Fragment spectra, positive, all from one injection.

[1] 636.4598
285.2425 / 9.9 C17H33O3+
283.2828 / 14.0
282.2792 / 66.5 C18H36NO+
271.2273 / 9.8 C16H31O3+
269.2665 / 16.4
268.2636 / 86.8 C17H34NO+
257.2106 / 9.6 C15H29O3+
255.2517 / 17.9
254.2476 / 100.0 C16H32NO+
240.2324 / 6.9 C15H30NO+
ID: The ion is C33H67NO8P+. RT = 1108 s

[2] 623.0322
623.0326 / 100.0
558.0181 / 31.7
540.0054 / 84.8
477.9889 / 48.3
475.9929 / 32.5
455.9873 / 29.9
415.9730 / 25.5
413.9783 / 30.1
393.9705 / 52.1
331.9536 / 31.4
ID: Not annotated. RT = 1110 s

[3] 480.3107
480.3091 / 100.0 C30H42NO4+ precursor
478.2770 / 6.7
463.3023 / 6.8
462.2995 / 26.5 C30H40NO3+ (loss of H2O)
444.2898 / 6.2 C30H38NO2+ (loss of 2 H2O)
435.3097 / 16.9
434.3049 / 65.7 C29H40NO2+ (loss of CH2O2)
254.1171 / 6.7 C16H16NO2+
240.1014 / 9.9 C15H14NO2+
214.0865 / 7.8 C13H12NO2+
ID: The ion is C30H42NO4+. RT = 1113 s

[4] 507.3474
507.3464 / 31.9 C33H47O4+ precursor
198.0849 / 8.4
197.0809 / 100.0 C10H13O4+
177.1644 / 8.9 C13H21+
175.1489 / 7.2 C13H19+
173.1333 / 8.5 C13H17+
121.1017 / 6.8 C9H13+
119.0856 / 6.8 C9H11+
107.0856 / 7.1 C8H11+
95.0857 / 7.8 C7H11+
ID: Level 4: C33H47O4+. RT = 1095 s

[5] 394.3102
394.3109 / 100.0 C27H40NO+ precursor
198.0917 / 12.0 C13H12NO+ (loss of C14H28)
186.0915 / 4.8 C12H12NO+
185.0835 / 10.0 C12H11NO+•
156.0812 / 2.7 C11H10N+
91.0540 / 4.9 C7H7+
ID: Ion formula probably C27H40NO+. RT = 1092 s

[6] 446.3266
446.3260 / 100.0 C27H44NO4+ precursor
429.3190 / 4.1
428.3173 / 17.4 C27H42NO3+ (loss of H2O)
401.3257 / 16.1
400.3206 / 65.5 C26H42NO2+ (loss of CH2O2)
344.2607 / 5.5
192.1012 / 6.1 C11H14NO2+
ID: The ion is C27H44NO4+. RT = 1142 s

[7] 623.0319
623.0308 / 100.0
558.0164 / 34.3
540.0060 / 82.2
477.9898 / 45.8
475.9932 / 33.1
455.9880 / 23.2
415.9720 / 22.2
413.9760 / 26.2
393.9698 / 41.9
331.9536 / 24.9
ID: Unknown. RT = 1123 s

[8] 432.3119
432.3104 / 100.0 C26H42NO4+ precursor
415.3034 / 4.8
414.3005 / 22.7 C26H40NO3+ (loss of H2O)
387.3091 / 16.4
386.3052 / 69.9 C25H40NO2+ (loss of CH2O2)
316.2272 / 4.0 C20H30NO2+ (loss of C6H12O2)
220.1316 / 4.7
206.1171 / 6.3 C12H16NO2+
193.1086 / 4.9
192.1030 / 7.8
ID: The ion is C26H42NO4+. RT = 1104 s

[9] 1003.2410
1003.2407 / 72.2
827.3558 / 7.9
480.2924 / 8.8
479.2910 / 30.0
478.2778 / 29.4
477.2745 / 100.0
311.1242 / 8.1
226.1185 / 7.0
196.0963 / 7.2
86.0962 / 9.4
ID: Unassigned. RT = 1101 s

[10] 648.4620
294.2798 / 6.5 C19H36NO+
281.2672 / 17.6
280.2635 / 100.0 C18H34NO+
271.2264 / 9.1 C16H31O3+
268.2638 / 17.1 C17H34NO+
266.2480 / 10.4 C17H32NO+
255.2507 / 4.8
254.2478 / 28.0 C16H32NO+
241.2369 / 6.6
240.2321 / 43.5 C15H30NO+
ID: C34H67NO8P+; most likely C34H66NO8P as [M+H]+. No structure assigned. Class: Glycerophospholipids. RT = 1082 s.
Chance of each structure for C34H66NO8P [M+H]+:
  CCCCCCC=CCCCCCCCC(=O)NCCOP(=O)(O)OCC(O)COC(=O)CCCCCCCCCCCC, p=0.18
  CCCCCCC=CCCCCCCCC(=O)OCC(O)COP(=O)(O)OCCNC(=O)CCCCCCCCCCCC, p=0.09
  CCCCCC=CCCCCCCCC(=O)OCC(O)COP(=O)(O)OCCNC(=O)CCCCCCCCCCCCC, p=0.04
  not listed, p=0.69

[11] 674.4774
311.2589 / 3.6
297.2429 / 5.7 C18H33O3+
294.2793 / 4.7 C19H36NO+
281.2674 / 17.7
280.2637 / 100.0 C18H34NO+
267.2513 / 7.2
266.2482 / 43.1 C17H32NO+
ID: The ion is C36H69NO8P+. Class: Glycerophospholipids. RT = 1107 s

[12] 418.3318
418.3318 / 98.9 C26H44NO3+ precursor
401.3246 / 28.2
400.3205 / 100.0 C26H42NO2+ (loss of H2O)
382.3099 / 21.9 C26H40NO+ (loss of 2 H2O)
373.3292 / 8.6
372.3257 / 38.0 C25H42NO+ (loss of CH2O2)
331.2820 / 8.1
330.2790 / 35.6 C22H36NO+ (loss of C4H8O2)
148.0388 / 7.4 C8H6NO2+
120.0807 / 9.4 C8H10N+
ID: C26H44NO3+; most likely C26H43NO3 as [M+H]+. No structure assigned. RT = 1081 s

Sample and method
Organism: Pseudoalteromonas
Instrument: impact II
Sample: extract: fresh (wet) material; material: bacterial culture from coral isolate
Keywords: microbeMAAST, Burkholderia, Virbrio
